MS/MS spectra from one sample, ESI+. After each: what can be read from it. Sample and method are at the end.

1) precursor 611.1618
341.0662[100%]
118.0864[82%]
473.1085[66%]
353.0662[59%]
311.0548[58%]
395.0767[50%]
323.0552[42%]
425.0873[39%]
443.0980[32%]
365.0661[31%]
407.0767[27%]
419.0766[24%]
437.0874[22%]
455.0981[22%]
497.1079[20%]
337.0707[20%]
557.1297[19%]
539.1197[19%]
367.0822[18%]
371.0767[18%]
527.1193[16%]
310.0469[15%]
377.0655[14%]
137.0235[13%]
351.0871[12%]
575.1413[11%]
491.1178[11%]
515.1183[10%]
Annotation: Composition C27H31O16+; not identified further. Retention time: 8.0 min.
Peaks:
  m/z 137.0235 C7H5O3+
  m/z 310.0469 C17H10O6+•
  m/z 311.0548 C17H11O6+
  m/z 323.0552 C18H11O6+
  m/z 337.0707 C19H13O6+
  m/z 341.0662 C18H13O7+
  m/z 351.0871 C20H15O6+
  m/z 353.0662 C19H13O7+
  m/z 367.0822 C20H15O7+
  m/z 371.0767 C19H15O8+
  m/z 443.0980 C22H19O10+ loss of C5H12O6
  m/z 473.1085 C23H21O11+ loss of C4H10O5
  m/z 491.1178 C23H23O12+ loss of C4H8O4
  m/z 497.1079 C25H21O11+ loss of C2H10O5
  m/z 515.1183 C25H23O12+ loss of C2H8O4
  m/z 527.1193 C26H23O12+ loss of CH8O4
  m/z 539.1197 C27H23O12+ loss of H8O4
  m/z 557.1297 C27H25O13+ loss of 3 H2O
  m/z 575.1413 C27H27O14+ loss of 2 H2O

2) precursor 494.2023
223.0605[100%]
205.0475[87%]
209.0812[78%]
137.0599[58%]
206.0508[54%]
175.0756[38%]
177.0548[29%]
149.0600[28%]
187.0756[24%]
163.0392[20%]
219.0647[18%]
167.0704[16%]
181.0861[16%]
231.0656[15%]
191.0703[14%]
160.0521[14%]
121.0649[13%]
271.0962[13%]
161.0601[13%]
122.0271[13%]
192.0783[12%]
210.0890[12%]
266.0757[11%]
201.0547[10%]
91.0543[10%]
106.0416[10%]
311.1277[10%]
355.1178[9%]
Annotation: C24H32NO10+; most likely C24H28O10 as [M+NH4]+. No structure assigned. Retention time: 8.1 min.
Peaks:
  m/z 91.0543 C7H7+
  m/z 121.0649 C8H9O+
  m/z 137.0599 C8H9O2+
  m/z 149.0600 C9H9O2+
  m/z 160.0521 C10H8O2+•
  m/z 161.0601 C10H9O2+
  m/z 163.0392 C9H7O3+
  m/z 167.0704 C9H11O3+
  m/z 175.0756 C11H11O2+
  m/z 177.0548 C10H9O3+
  m/z 181.0861 C10H13O3+
  m/z 187.0756 C12H11O2+
  m/z 191.0703 C11H11O3+
  m/z 192.0783 C11H12O3+•
  m/z 201.0547 C12H9O3+
  m/z 209.0812 C11H13O4+
  m/z 210.0890 C11H14O4+•
  m/z 219.0647 C12H11O4+
  m/z 223.0605 C11H11O5+
  m/z 231.0656 C13H11O4+
  m/z 271.0962 C16H15O4+
  m/z 311.1277 C19H19O4+ loss of C5H13NO6

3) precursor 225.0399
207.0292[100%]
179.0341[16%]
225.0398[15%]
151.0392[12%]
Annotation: C10H9O6+; most likely C10H8O6 as [M+H]+. No structure assigned. Retention time: 7.7 min.
Peaks:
  m/z 151.0392 C8H7O3+ loss of C2H2O3
  m/z 179.0341 C9H7O4+ loss of CH2O2
  m/z 207.0292 C10H7O5+ loss of H2O
  m/z 225.0398 C10H9O6+ precursor

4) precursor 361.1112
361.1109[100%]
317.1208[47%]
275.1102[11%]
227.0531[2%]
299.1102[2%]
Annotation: C13H22NaO10+; most likely C13H22O10 as [M+Na]+. No structure assigned. Retention time: 7.9 min.
Peaks:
  m/z 227.0531 C8H12NaO6+ loss of C5H10O4
  m/z 275.1102 C10H20NaO7+ loss of C3H2O3
  m/z 299.1102 C12H20NaO7+ loss of CH2O3
  m/z 317.1208 C12H22NaO8+ loss of CO2
  m/z 361.1109 C13H22NaO10+ precursor

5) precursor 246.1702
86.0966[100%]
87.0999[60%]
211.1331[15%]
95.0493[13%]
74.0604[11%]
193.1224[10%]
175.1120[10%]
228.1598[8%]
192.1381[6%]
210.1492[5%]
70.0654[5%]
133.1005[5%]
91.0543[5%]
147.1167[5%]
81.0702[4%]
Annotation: Composition C12H24NO4+; not identified further. Retention time: 7.8 min.
Peaks:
  m/z 70.0654 C4H8N+ loss of C8H16O4
  m/z 74.0604 C3H8NO+ loss of C9H16O3
  m/z 81.0702 C6H9+ loss of C6H15NO4
  m/z 86.0966 C5H12N+ loss of C7H12O4
  m/z 91.0543 C7H7+ loss of C5H17NO4
  m/z 95.0493 C6H7O+ loss of C6H17NO3
  m/z 133.1005 C10H13+ loss of C2H11NO4
  m/z 147.1167 C11H15+ loss of CH9NO4
  m/z 175.1120 C12H15O+ loss of H9NO3
  m/z 192.1381 C12H18NO+ loss of 3 H2O
  m/z 193.1224 C12H17O2+ loss of 2 H2O + NH3
  m/z 210.1492 C12H20NO2+ loss of 2 H2O
  m/z 211.1331 C12H19O3+ loss of H2O + NH3
  m/z 228.1598 C12H22NO3+ loss of H2O

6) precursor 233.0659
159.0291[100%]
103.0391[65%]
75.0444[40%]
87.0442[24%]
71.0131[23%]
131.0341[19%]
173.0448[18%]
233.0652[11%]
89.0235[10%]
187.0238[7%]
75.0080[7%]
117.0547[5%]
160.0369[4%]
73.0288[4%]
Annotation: Composition C9H13O7+; not identified further. Retention time: 7.9 min.
Peaks:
  m/z 71.0131 C3H3O2+ loss of C6H10O5
  m/z 73.0288 C3H5O2+ loss of C6H8O5
  m/z 75.0080 C2H3O3+ loss of C7H10O4
  m/z 75.0444 C3H7O2+ loss of C6H6O5
  m/z 87.0442 C4H7O2+ loss of C5H6O5
  m/z 89.0235 C3H5O3+ loss of C6H8O4
  m/z 103.0391 C4H7O3+ loss of C5H6O4
  m/z 117.0547 C5H9O3+ loss of C4H4O4
  m/z 131.0341 C5H7O4+ loss of C4H6O3
  m/z 159.0291 C6H7O5+ loss of C3H6O2
  m/z 173.0448 C7H9O5+ loss of C2H4O2
  m/z 187.0238 C7H7O6+ loss of C2H6O
  m/z 233.0652 C9H13O7+ precursor

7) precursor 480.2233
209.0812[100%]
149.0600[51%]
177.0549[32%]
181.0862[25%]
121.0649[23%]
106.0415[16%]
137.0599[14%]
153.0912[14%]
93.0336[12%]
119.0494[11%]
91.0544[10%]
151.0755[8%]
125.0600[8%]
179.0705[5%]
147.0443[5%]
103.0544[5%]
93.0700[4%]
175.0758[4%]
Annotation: C24H34NO9+; most likely C24H30O9 as [M+NH4]+. No structure assigned. Retention time: 8.2 min.
Peaks:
  m/z 91.0544 C7H7+
  m/z 93.0336 C6H5O+
  m/z 93.0700 C7H9+
  m/z 103.0544 C8H7+
  m/z 106.0415 C7H6O+•
  m/z 119.0494 C8H7O+
  m/z 121.0649 C8H9O+
  m/z 125.0600 C7H9O2+
  m/z 137.0599 C8H9O2+
  m/z 147.0443 C9H7O2+
  m/z 149.0600 C9H9O2+
  m/z 151.0755 C9H11O2+
  m/z 153.0912 C9H13O2+
  m/z 175.0758 C11H11O2+
  m/z 177.0549 C10H9O3+
  m/z 179.0705 C10H11O3+
  m/z 181.0862 C10H13O3+
  m/z 209.0812 C11H13O4+

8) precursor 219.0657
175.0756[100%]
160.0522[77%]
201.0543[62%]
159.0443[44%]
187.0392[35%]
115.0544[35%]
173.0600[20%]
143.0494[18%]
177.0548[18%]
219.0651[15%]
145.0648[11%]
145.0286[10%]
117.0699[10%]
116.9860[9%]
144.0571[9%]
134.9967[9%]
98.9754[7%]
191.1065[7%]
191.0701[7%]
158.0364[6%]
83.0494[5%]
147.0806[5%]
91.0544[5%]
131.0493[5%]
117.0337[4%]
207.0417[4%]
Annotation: Composition C12H11O4+; not identified further. Retention time: 8.2 min.
Peaks:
  m/z 83.0494 C5H7O+ loss of C7H4O3
  m/z 91.0544 C7H7+ loss of C5H4O4
  m/z 115.0544 C9H7+ loss of C3H4O4
  m/z 117.0337 C8H5O+ loss of C4H6O3
  m/z 117.0699 C9H9+ loss of C3H2O4
  m/z 131.0493 C9H7O+ loss of C3H4O3
  m/z 143.0494 C10H7O+ loss of C2H4O3
  m/z 145.0286 C9H5O2+ loss of C3H6O2
  m/z 145.0648 C10H9O+ loss of C2H2O3
  m/z 147.0806 C10H11O+ loss of C2O3
  m/z 159.0443 C10H7O2+ loss of C2H4O2
  m/z 160.0522 C10H8O2+•
  m/z 173.0600 C11H9O2+ loss of CH2O2
  m/z 175.0756 C11H11O2+ loss of CO2
  m/z 177.0548 C10H9O3+ loss of C2H2O
  m/z 187.0392 C11H7O3+ loss of CH4O
  m/z 191.0701 C11H11O3+ loss of CO
  m/z 201.0543 C12H9O3+ loss of H2O
  m/z 219.0651 C12H11O4+ precursor

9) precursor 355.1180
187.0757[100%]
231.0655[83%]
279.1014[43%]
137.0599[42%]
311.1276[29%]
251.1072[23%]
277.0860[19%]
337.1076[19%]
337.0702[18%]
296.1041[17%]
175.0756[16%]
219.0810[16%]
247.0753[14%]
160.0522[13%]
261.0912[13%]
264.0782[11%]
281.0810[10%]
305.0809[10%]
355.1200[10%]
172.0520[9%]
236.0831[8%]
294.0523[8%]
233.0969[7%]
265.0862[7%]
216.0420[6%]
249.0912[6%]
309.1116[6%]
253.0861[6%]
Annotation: Composition C20H19O6+; not identified further. Retention time: 8.1 min.
Peaks:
  m/z 137.0599 C8H9O2+
  m/z 160.0522 C10H8O2+•
  m/z 175.0756 C11H11O2+ loss of C9H8O4
  m/z 187.0757 C12H11O2+ loss of C8H8O4
  m/z 219.0810 C16H11O+ loss of C4H8O5
  m/z 231.0655 C13H11O4+ loss of C7H8O2
  m/z 233.0969 C17H13O+ loss of C3H6O5
  m/z 247.0753 C17H11O2+ loss of C3H8O4
  m/z 249.0912 C17H13O2+ loss of C3H6O4
  m/z 251.1072 C17H15O2+ loss of C3H4O4
  m/z 253.0861 C16H13O3+ loss of C4H6O3
  m/z 261.0912 C18H13O2+ loss of C2H6O4
  m/z 264.0782 C17H12O3+•
  m/z 265.0862 C17H13O3+ loss of C3H6O3
  m/z 277.0860 C18H13O3+ loss of C2H6O3
  m/z 279.1014 C18H15O3+ loss of C2H4O3
  m/z 281.0810 C17H13O4+ loss of C3H6O2
  m/z 296.1041 C18H16O4+•
  m/z 305.0809 C19H13O4+ loss of CH6O2
  m/z 309.1116 C19H17O4+ loss of CH2O2
  m/z 311.1276 C19H19O4+ loss of CO2
  m/z 337.1076 C20H17O5+ loss of H2O
  m/z 355.1200 C20H19O6+ precursor

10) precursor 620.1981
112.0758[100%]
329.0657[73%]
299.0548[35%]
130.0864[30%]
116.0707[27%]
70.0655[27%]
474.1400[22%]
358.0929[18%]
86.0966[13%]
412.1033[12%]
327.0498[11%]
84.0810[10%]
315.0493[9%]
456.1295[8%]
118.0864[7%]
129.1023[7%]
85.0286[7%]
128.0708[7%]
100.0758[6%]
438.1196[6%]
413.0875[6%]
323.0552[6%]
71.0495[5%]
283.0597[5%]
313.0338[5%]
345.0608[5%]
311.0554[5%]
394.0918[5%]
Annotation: C29H34NO14+; most likely C29H33NO14 as [M+H]+. No structure assigned. Retention time: 8.0 min.
Peaks:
  m/z 70.0655 C4H8N+
  m/z 71.0495 C4H7O+
  m/z 84.0810 C5H10N+
  m/z 85.0286 C4H5O2+
  m/z 86.0966 C5H12N+
  m/z 100.0758 C5H10NO+
  m/z 112.0758 C6H10NO+
  m/z 116.0707 C5H10NO2+
  m/z 118.0864 C5H12NO2+
  m/z 128.0708 C6H10NO2+
  m/z 130.0864 C6H12NO2+
  m/z 283.0597 C16H11O5+
  m/z 299.0548 C16H11O6+
  m/z 311.0554 C17H11O6+
  m/z 313.0338 C16H9O7+
  m/z 315.0493 C16H11O7+
  m/z 323.0552 C18H11O6+
  m/z 327.0498 C17H11O7+
  m/z 329.0657 C17H13O7+
  m/z 345.0608 C17H13O8+
  m/z 358.0929 C18H16NO7+
  m/z 394.0918 C21H16NO7+
  m/z 412.1033 C21H18NO8+
  m/z 413.0875 C21H17O9+
  m/z 438.1196 C23H20NO8+ loss of C6H14O6
  m/z 456.1295 C23H22NO9+ loss of C6H12O5
  m/z 474.1400 C23H24NO10+ loss of C6H10O4

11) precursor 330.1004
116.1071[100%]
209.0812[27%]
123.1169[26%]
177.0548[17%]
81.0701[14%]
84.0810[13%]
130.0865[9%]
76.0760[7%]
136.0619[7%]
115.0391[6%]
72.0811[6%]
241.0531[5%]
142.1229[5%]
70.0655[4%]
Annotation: C14H20NO6S+; most likely C14H19NO6S as [M+H]+. No structure assigned. Retention time: 8.0 min.
Peaks:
  m/z 70.0655 C4H8N+
  m/z 72.0811 C4H10N+
  m/z 76.0760 C3H10NO+
  m/z 81.0701 C6H9+
  m/z 84.0810 C5H10N+
  m/z 115.0391 C5H7O3+
  m/z 116.1071 C6H14NO+
  m/z 123.1169 C9H15+
  m/z 130.0865 C6H12NO2+
  m/z 142.1229 C8H16NO+ loss of C6H4O5S
  m/z 177.0548 C10H9O3+ loss of C4H11NO3S
  m/z 209.0812 C11H13O4+ loss of C3H7NO2S
  m/z 241.0531 C11H13O4S+ loss of C3H7NO2

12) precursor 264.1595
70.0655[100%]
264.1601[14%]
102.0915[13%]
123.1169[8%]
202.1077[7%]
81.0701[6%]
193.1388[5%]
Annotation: Composition C15H22NO3+; not identified further. Retention time: 7.7 min.
Peaks:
  m/z 70.0655 C4H8N+ loss of C11H14O3
  m/z 81.0701 C6H9+ loss of C9H13NO3
  m/z 102.0915 C5H12NO+ loss of C10H10O2
  m/z 123.1169 C9H15+ loss of C6H7NO3
  m/z 264.1601 C15H22NO3+ precursor

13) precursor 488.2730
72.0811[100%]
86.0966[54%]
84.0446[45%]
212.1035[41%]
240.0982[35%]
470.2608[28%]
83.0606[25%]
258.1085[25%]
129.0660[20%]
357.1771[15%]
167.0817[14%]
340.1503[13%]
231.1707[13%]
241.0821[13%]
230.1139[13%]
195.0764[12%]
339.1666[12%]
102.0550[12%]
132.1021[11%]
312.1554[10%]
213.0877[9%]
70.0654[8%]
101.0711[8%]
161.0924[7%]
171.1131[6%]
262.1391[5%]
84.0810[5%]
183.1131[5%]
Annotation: C21H38N5O8+; most likely C21H37N5O8 as [M+H]+. No structure assigned. Retention time: 7.8 min.
Peaks:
  m/z 70.0654 C4H8N+
  m/z 72.0811 C4H10N+
  m/z 83.0606 C4H7N2+
  m/z 84.0446 C4H6NO+
  m/z 84.0810 C5H10N+
  m/z 86.0966 C5H12N+
  m/z 101.0711 C4H9N2O+
  m/z 102.0550 C4H8NO2+
  m/z 129.0660 C5H9N2O2+
  m/z 132.1021 C6H14NO2+
  m/z 161.0924 C6H13N2O3+
  m/z 167.0817 C8H11N2O2+
  m/z 171.1131 C8H15N2O2+
  m/z 183.1131 C9H15N2O2+
  m/z 195.0764 C9H11N2O3+
  m/z 212.1035 C9H14N3O3+
  m/z 213.0877 C9H13N2O4+
  m/z 230.1139 C9H16N3O4+
  m/z 231.1707 C11H23N2O3+
  m/z 240.0982 C10H14N3O4+
  m/z 241.0821 C10H13N2O5+
  m/z 258.1085 C10H16N3O5+
  m/z 262.1391 C10H20N3O5+
  m/z 312.1554 C14H22N3O5+ loss of C7H16N2O3
  m/z 339.1666 C15H23N4O5+ loss of C6H15NO3
  m/z 340.1503 C15H22N3O6+ loss of C6H16N2O2
  m/z 357.1771 C15H25N4O6+ loss of C6H13NO2
  m/z 470.2608 C21H36N5O7+ loss of H2O

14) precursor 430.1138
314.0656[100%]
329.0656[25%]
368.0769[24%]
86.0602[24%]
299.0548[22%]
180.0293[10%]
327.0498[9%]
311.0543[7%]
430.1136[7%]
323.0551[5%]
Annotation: Ion formula probably C21H20NO9+. Retention time: 7.9 min.
Peaks:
  m/z 86.0602 C4H8NO+
  m/z 180.0293 C8H6NO4+
  m/z 299.0548 C16H11O6+ loss of C5H9NO3
  m/z 311.0543 C17H11O6+ loss of C4H9NO3
  m/z 314.0656 C16H12NO6+ loss of C5H8O3
  m/z 323.0551 C18H11O6+ loss of C3H9NO3
  m/z 327.0498 C17H11O7+ loss of C4H9NO2
  m/z 329.0656 C17H13O7+ loss of C4H7NO2
  m/z 368.0769 C19H14NO7+ loss of C2H6O2
  m/z 430.1136 C21H20NO9+ precursor

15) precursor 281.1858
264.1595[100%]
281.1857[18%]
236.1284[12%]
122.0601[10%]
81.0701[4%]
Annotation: Composition C15H25N2O3+; not identified further. Retention time: 7.9 min.
Peaks:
  m/z 81.0701 C6H9+
  m/z 122.0601 C7H8NO+ loss of C8H17NO2
  m/z 236.1284 C13H18NO3+ loss of C2H7N
  m/z 264.1595 C15H22NO3+ loss of NH3
  m/z 281.1857 C15H25N2O3+ precursor

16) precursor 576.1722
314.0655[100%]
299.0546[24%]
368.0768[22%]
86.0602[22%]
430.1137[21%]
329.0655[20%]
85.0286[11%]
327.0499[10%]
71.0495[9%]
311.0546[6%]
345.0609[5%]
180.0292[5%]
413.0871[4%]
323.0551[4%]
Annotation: Composition C27H30NO13+; not identified further. Another ion of the same compound would help confirm this. Retention time: 7.9 min.
Peaks:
  m/z 71.0495 C4H7O+
  m/z 85.0286 C4H5O2+
  m/z 86.0602 C4H8NO+
  m/z 180.0292 C8H6NO4+
  m/z 299.0546 C16H11O6+
  m/z 311.0546 C17H11O6+
  m/z 314.0655 C16H12NO6+
  m/z 323.0551 C18H11O6+
  m/z 327.0499 C17H11O7+
  m/z 329.0655 C17H13O7+
  m/z 345.0609 C17H13O8+
  m/z 368.0768 C19H14NO7+
  m/z 413.0871 C21H17O9+ loss of C6H13NO4
  m/z 430.1137 C21H20NO9+ loss of C6H10O4

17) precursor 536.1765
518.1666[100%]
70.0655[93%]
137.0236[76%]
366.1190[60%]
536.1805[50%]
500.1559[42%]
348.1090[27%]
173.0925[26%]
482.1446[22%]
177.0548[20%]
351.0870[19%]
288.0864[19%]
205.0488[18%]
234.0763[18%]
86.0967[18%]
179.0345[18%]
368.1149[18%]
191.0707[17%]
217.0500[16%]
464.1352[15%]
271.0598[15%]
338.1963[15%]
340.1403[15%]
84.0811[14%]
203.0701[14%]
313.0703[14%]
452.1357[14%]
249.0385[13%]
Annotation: C25H30NO12+; most likely C25H29NO12 as [M+H]+. No structure assigned. Retention time: 7.8 min.
Peaks:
  m/z 70.0655 C4H8N+
  m/z 84.0811 C5H10N+
  m/z 86.0967 C5H12N+
  m/z 137.0236 C7H5O3+
  m/z 177.0548 C10H9O3+
  m/z 179.0345 C9H7O4+
  m/z 191.0707 C11H11O3+
  m/z 203.0701 C12H11O3+
  m/z 217.0500 C12H9O4+
  m/z 234.0763 C12H12NO4+
  m/z 271.0598 C15H11O5+
  m/z 288.0864 C15H14NO5+
  m/z 313.0703 C17H13O6+
  m/z 340.1403 C16H22NO7+ loss of C9H8O5
  m/z 348.1090 C17H18NO7+ loss of C8H12O5
  m/z 366.1190 C17H20NO8+ loss of C8H10O4
  m/z 368.1149 C20H18NO6+ loss of C5H12O6
  m/z 452.1357 C24H22NO8+ loss of CH8O4
  m/z 464.1352 C25H22NO8+ loss of H8O4
  m/z 482.1446 C25H24NO9+ loss of 3 H2O
  m/z 500.1559 C25H26NO10+ loss of 2 H2O
  m/z 518.1666 C25H28NO11+ loss of H2O
  m/z 536.1805 C25H30NO12+ precursor

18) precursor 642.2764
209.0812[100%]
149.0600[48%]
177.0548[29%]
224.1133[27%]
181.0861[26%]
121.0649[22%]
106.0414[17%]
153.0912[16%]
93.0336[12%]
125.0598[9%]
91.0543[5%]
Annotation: Composition C30H44NO14+; not identified further. Retention time: 7.9 min.
Peaks:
  m/z 91.0543 C7H7+
  m/z 93.0336 C6H5O+
  m/z 106.0414 C7H6O+•
  m/z 121.0649 C8H9O+
  m/z 125.0598 C7H9O2+
  m/z 149.0600 C9H9O2+
  m/z 153.0912 C9H13O2+
  m/z 177.0548 C10H9O3+
  m/z 181.0861 C10H13O3+
  m/z 209.0812 C11H13O4+
  m/z 224.1133 C8H18NO6+

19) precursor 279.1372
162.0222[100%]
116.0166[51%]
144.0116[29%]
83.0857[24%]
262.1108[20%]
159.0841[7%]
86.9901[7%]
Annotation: Composition C11H23N2O4S+; not identified further. Likely class: Carboxylic acids and derivatives. Retention time: 7.6 min.
Peaks:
  m/z 83.0857 C6H11+ loss of C5H12N2O4S
  m/z 86.9901 C3H3OS+ loss of C8H20N2O3
  m/z 116.0166 C4H6NOS+ loss of C7H17NO3
  m/z 144.0116 C5H6NO2S+ loss of C6H17NO2
  m/z 159.0841 C8H15OS+ loss of C3H8N2O3
  m/z 162.0222 C5H8NO3S+ loss of C6H15NO
  m/z 262.1108 C11H20NO4S+ loss of NH3

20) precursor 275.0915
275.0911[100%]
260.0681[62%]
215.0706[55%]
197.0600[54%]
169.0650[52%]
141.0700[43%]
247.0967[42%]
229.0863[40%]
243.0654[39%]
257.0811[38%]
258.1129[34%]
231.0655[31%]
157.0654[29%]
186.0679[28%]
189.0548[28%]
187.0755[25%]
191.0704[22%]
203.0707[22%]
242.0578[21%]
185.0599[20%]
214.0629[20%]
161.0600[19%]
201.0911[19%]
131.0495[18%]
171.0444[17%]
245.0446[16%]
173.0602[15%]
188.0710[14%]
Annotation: The ion is best explained as C15H15O5+. Retention time: 7.9 min.
Peaks:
  m/z 131.0495 C9H7O+ loss of C6H8O4
  m/z 141.0700 C11H9+ loss of C4H6O5
  m/z 157.0654 C11H9O+ loss of C4H6O4
  m/z 161.0600 C10H9O2+ loss of C5H6O3
  m/z 169.0650 C12H9O+ loss of C3H6O4
  m/z 171.0444 C11H7O2+ loss of C4H8O3
  m/z 173.0602 C11H9O2+ loss of C4H6O3
  m/z 185.0599 C12H9O2+ loss of C3H6O3
  m/z 186.0679 C12H10O2+•
  m/z 187.0755 C12H11O2+ loss of C3H4O3
  m/z 189.0548 C11H9O3+ loss of C4H6O2
  m/z 191.0704 C11H11O3+ loss of C4H4O2
  m/z 197.0600 C13H9O2+ loss of C2H6O3
  m/z 201.0911 C13H13O2+ loss of C2H2O3
  m/z 203.0707 C12H11O3+ loss of C3H4O2
  m/z 214.0629 C13H10O3+•
  m/z 215.0706 C13H11O3+ loss of C2H4O2
  m/z 229.0863 C14H13O3+ loss of CH2O2
  m/z 231.0655 C13H11O4+ loss of C2H4O
  m/z 242.0578 C14H10O4+•
  m/z 243.0654 C14H11O4+ loss of CH4O
  m/z 245.0446 C13H9O5+ loss of C2H6
  m/z 247.0967 C14H15O4+ loss of CO
  m/z 257.0811 C15H13O4+ loss of H2O
  m/z 260.0681 C14H12O5+•
  m/z 275.0911 C15H15O5+ precursor

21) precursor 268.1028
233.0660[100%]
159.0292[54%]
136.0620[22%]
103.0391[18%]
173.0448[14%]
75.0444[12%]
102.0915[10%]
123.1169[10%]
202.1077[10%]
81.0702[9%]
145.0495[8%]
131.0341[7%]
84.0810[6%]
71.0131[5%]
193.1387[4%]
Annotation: C9H18NO8+; most likely C9H14O8 as [M+NH4]+. No structure assigned. Retention time: 8.0 min.
Peaks:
  m/z 71.0131 C3H3O2+ loss of C6H15NO6
  m/z 75.0444 C3H7O2+ loss of C6H11NO6
  m/z 81.0702 C6H9+ loss of C3H9NO8
  m/z 103.0391 C4H7O3+ loss of C5H11NO5
  m/z 131.0341 C5H7O4+ loss of C4H11NO4
  m/z 145.0495 C6H9O4+ loss of C3H9NO4
  m/z 159.0292 C6H7O5+ loss of C3H11NO3
  m/z 173.0448 C7H9O5+ loss of C2H9NO3
  m/z 233.0660 C9H13O7+ loss of H2O + NH3

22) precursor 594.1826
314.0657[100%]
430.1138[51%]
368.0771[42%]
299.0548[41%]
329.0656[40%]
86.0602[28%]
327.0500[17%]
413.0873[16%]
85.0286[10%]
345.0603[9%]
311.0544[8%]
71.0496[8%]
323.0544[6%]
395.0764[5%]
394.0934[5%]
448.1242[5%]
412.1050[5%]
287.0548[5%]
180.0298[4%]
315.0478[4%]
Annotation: Composition C27H32NO14+; not identified further. Retention time: 7.9 min.
Peaks:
  m/z 71.0496 C4H7O+
  m/z 85.0286 C4H5O2+
  m/z 86.0602 C4H8NO+
  m/z 180.0298 C8H6NO4+
  m/z 287.0548 C15H11O6+
  m/z 299.0548 C16H11O6+
  m/z 311.0544 C17H11O6+
  m/z 314.0657 C16H12NO6+
  m/z 323.0544 C18H11O6+
  m/z 327.0500 C17H11O7+
  m/z 329.0656 C17H13O7+
  m/z 345.0603 C17H13O8+
  m/z 368.0771 C19H14NO7+
  m/z 412.1050 C21H18NO8+ loss of C6H14O6
  m/z 413.0873 C21H17O9+ loss of C6H15NO5
  m/z 430.1138 C21H20NO9+ loss of C6H12O5
  m/z 448.1242 C21H22NO10+ loss of C6H10O4

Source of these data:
Species named by the depositors: Solanum lycopersicum
Instrument: Q Exactive
Material: soil
Extract: methanol-water (1:1)
Method: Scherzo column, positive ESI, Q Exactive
Project: Tomato Endophyte Positive Mode
